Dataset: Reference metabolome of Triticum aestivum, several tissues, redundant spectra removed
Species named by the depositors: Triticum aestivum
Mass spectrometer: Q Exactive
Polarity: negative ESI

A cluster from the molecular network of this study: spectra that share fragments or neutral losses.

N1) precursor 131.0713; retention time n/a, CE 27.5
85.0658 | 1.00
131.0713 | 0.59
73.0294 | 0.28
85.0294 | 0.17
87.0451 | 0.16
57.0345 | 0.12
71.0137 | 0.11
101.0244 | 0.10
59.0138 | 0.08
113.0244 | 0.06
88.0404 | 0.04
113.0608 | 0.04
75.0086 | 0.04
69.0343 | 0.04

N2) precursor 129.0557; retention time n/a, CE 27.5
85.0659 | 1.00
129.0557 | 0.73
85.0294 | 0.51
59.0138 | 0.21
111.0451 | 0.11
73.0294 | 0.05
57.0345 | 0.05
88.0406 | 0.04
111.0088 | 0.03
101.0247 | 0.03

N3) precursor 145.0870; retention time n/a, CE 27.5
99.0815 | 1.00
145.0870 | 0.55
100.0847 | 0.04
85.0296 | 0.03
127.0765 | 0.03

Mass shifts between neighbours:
N1 = N2 +H2 (2.0156)
N3 = N1 +CH2 (14.0157)

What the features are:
N1: Tentative: 2-Hydroxy-4-methylpentanoic acid (C6H12O3, [M-H]-), CC(C)CC(O)C(=O)O, or a close isomer. The spectrum does not separate it from Hydroxycaproic acid (CCCCC(O)C(=O)O). Class: Fatty Acyls.
N2: Likely formula C6H10O3 ([M-H]-, ion C6H9O3-). Confidence 0.97.
N3: The ion is C7H13O3-.
